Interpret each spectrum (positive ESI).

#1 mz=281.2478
67.054	10	C5H7+
71.085	17	C5H11+
81.070	53	C6H9+
83.086	18	C6H11+ (C12H22O2 lost)
91.054	9	C7H7+ (C11H26O2 lost)
95.086	38	C7H11+ (C11H22O2 lost)
97.101	27	C7H13+ (C11H20O2 lost)
107.086	24	C8H11+ (C10H22O2 lost)
109.101	26	C8H13+ (C10H20O2 lost)
111.117	16	C8H15+ (C10H18O2 lost)
123.117	31	C9H15+ (C9H18O2 lost)
133.101	12	C10H13+ (C8H20O2 lost)
137.132	8	C10H17+ (C8H16O2 lost)
141.127	100	C9H17O+ (C9H16O lost)
151.113	6	C10H15O+ (C8H18O lost)
161.132	9
165.128	6	C11H17O+ (C7H16O lost)
175.149	6
245.227	20	C18H29+ (2 H2O lost)
253.253	22	C17H33O+ (CO lost)
263.237	11	C18H31O+ (H2O lost)
281.248	17	precursor
Call: Ion formula C18H33O2+; adduct and structure open. (p = 1.00). Elutes at 13.6 min.

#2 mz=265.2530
69.070	5	C5H9+ (C13H24O lost)
83.086	15	C6H11+ (C12H22O lost)
95.086	19	C7H11+ (C11H22O lost)
97.101	12	C7H13+ (C11H20O lost)
109.101	14	C8H13+ (C10H20O lost)
121.101	12	C9H13+ (C9H20O lost)
135.117	9	C10H15+ (C8H18O lost)
149.132	9	C11H17+ (C7H16O lost)
163.150	6	C12H19+ (C6H14O lost)
247.243	33	C18H31+ (H2O lost)
265.253	100	precursor
Call: Ion formula C18H33O+; adduct and structure open. Class: Fatty Acyls. (p = 1.00). Elutes at 13.1 min.

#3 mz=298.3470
71.085	1	C5H11+
156.175	1	C10H22N+ (C10H22 lost)
158.190	14	C10H24N+ (C10H20 lost)
184.206	1	C12H26N+ (C8H18 lost)
186.222	15	C12H28N+ (C8H16 lost)
298.347	100	precursor
Call: Ion formula C20H44N+; adduct and structure open. (p = 1.00). Elutes at 12.7 min.

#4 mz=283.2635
69.070	30	C5H9+
81.070	53	C6H9+
83.085	78	C6H11+
85.101	29	C6H13+ (C12H22O2 lost)
93.070	46	C7H9+ (C11H26O2 lost)
95.085	65	C7H11+ (C11H24O2 lost)
97.101	61	C7H13+ (C11H22O2 lost)
107.086	43	C8H11+ (C10H24O2 lost)
109.101	37	C8H13+ (C10H22O2 lost)
111.081	31	C7H11O+ (C11H24O lost)
121.101	54	C9H13+ (C9H22O2 lost)
125.096	36	C8H13O+ (C10H22O lost)
135.117	53	C10H15+ (C8H20O2 lost)
139.112	39	C9H15O+ (C9H20O lost)
149.133	53	C11H17+ (C7H18O2 lost)
153.128	41	C10H17O+ (C8H18O lost)
163.148	36
167.143	29	C11H19O+ (C7H16O lost)
177.164	29
181.159	25	C12H21O+ (C6H14O lost)
247.242	100	C18H31+ (2 H2O lost)
265.253	82	C18H33O+ (H2O lost)
Call: Ion formula C18H35O2+; adduct and structure open. (p = 1.00). Elutes at 13.1 min.

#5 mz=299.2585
67.054	4	C5H7+
71.085	12	C5H11+
81.070	24	C6H9+
83.085	10	C6H11+
95.086	18	C7H11+
97.101	15	C7H13+
109.101	11	C8H13+ (C10H22O3 lost)
111.117	12	C8H15+ (C10H20O3 lost)
123.117	12	C9H15+ (C9H20O3 lost)
125.133	6	C9H17+ (C9H18O3 lost)
133.102	4	C10H13+ (C8H22O3 lost)
137.132	4	C10H17+ (C8H18O3 lost)
141.127	26	C9H17O+ (C9H18O2 lost)
161.133	4	C12H17+ (C6H18O3 lost)
165.128	5
179.143	4
193.159	4
245.226	15	C18H29+ (3 H2O lost)
253.253	23	C17H33O+ (CH2O2 lost)
263.238	20	C18H31O+ (2 H2O lost)
281.248	49	C18H33O2+ (H2O lost)
299.258	100	precursor
Call: Ion formula C18H35O3+; adduct and structure open. (p = 1.00). Elutes at 13.5 min.

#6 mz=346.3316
70.065	3	C4H8N+
88.075	15	C4H10NO+
106.086	12	C4H12NO2+
328.322	25	C20H42NO2+ (H2O lost)
346.332	100	precursor
Call: Ion formula C20H44NO3+; adduct and structure open. (p = 0.97). Elutes at 8.6 min.

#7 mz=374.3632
70.065	5	C4H8N+
88.076	17	C4H10NO+
106.086	13	C4H12NO2+
209.128	5
302.185	6
356.352	31	C22H46NO2+ (H2O lost)
374.363	100	precursor
Call: Ion C22H48NO3+, likely [M+H]+ of C22H47NO3; structure open. Class: Organonitrogen compounds. (p = 0.89). Elutes at 9.8 min.
Ranked candidates for C22H47NO3 [M+H]+: 1-[bis(2-hydroxyethyl)amino]octadecan-2-ol, CCCCCCCCCCCCCCCCC(O)CN(CCO)CCO 30% | CCCCCCC(O)CCCCCCCCCCCN(CCO)CCO (in silico) 3% | something else 67%

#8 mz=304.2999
91.054	56	C7H7+
92.057	6
212.237	27	C14H30N+ (C7H8 lost)
213.241	4
304.300	100	precursor
Call: [M]+ of C21H38N: Benzododecinium, CCCCCCCCCCCC[N+](C)(C)Cc1ccccc1, or an isomer much like it. Class: Benzene and substituted derivatives. (p = 0.96). Elutes at 11.6 min.
Ranked candidates for C21H38N [M]+: Benzododecinium, CCCCCCCCCCCC[N+](C)(C)Cc1ccccc1 96% | something else 4%

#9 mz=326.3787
184.206	3	C12H26N+ (C10H22 lost)
186.222	27	C12H28N+ (C10H20 lost)
187.225	4
326.379	100	precursor
Call: [M]+ of C22H48N: Didecyl-dimethylammonium, CCCCCCCCCC[N+](C)(C)CCCCCCCCCC, or an isomer much like it. Class: Organonitrogen compounds. (p = 0.96). Elutes at 13.8 min.
Ranked candidates for C22H48N [M]+: Didecyl-dimethylammonium, CCCCCCCCCC[N+](C)(C)CCCCCCCCCC 96% | something else 4%

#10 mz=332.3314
91.054	52	C7H7+
92.058	6
240.269	31	C16H34N+ (C7H8 lost)
241.272	5
332.332	100	precursor
Call: [M]+ of C23H42N: Benzyl-dimethyl-tetradecylammonium, CCCCCCCCCCCCCC[N+](C)(C)Cc1ccccc1, or an isomer much like it. Class: Benzene and substituted derivatives. (p = 0.96). Elutes at 13.1 min.
Ranked candidates for C23H42N [M]+: Benzyl-dimethyl-tetradecylammonium, CCCCCCCCCCCCCC[N+](C)(C)Cc1ccccc1 96% | something else 4%

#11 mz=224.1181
95.060	6	C5H7N2+ (C9H7N lost)
117.057	36
130.065	17	C9H8N+ (C5H6N2 lost)
154.066	4	C11H8N+ (C3H6N2 lost)
169.076	4	C11H9N2+ (C3H5N lost)
183.092	3	C12H11N2+ (C2H3N lost)
207.092	2	C14H11N2+ (NH3 lost)
209.095	3
224.118	100	precursor
Call: Ion formula C14H14N3+; adduct and structure open. (p = 1.00). Elutes at 7.0 min.

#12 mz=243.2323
71.085	10	C5H11+ (C10H20O2 lost)
85.101	21	C6H13+ (C9H18O2 lost)
95.086	5	C7H11+ (C8H20O2 lost)
103.075	11	C5H11O2+ (C10H20 lost)
243.232	100	precursor
Call: Ion C15H31O2+, likely [M+H]+ of C15H30O2; structure open. Class: Fatty Acyls. (p = 0.91). Elutes at 14.8 min.
Ranked candidates for C15H30O2 [M+H]+: decyl pentanoate, CCCCCCCCCCOC(=O)CCCC 11% | Methyl 2,4,8-trimethylundecanoate, CCCC(C)CCCC(C)CC(C)C(=O)OC 4% | 3,7-dimethyloctyl 2-methylbutanoate, CCC(C)C(=O)OCCC(C)CCCC(C)C 3% | something else 82%

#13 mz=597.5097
97.101	5	C7H13+
111.117	4	C8H15+
123.116	4	C9H15+
141.128	19	C9H17O+
253.253	9	C17H33O+
281.247	49	C18H33O2+
299.258	100	C18H35O3+
321.240	10	C20H33O3+
Call: Ion formula C36H69O6+; adduct and structure open. Class: Fatty Acyls. (p = 1.00). Elutes at 13.6 min.

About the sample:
Mass spectrometer: impact II
Run type: medium control
Treatment: vehicle (DMSO)
Medium: SCFM2
Time: 24 h
Extract: ethyl acetate liquid-liquid
Data set: Burkholderia trimethoprim SCFM2vsLB
Repository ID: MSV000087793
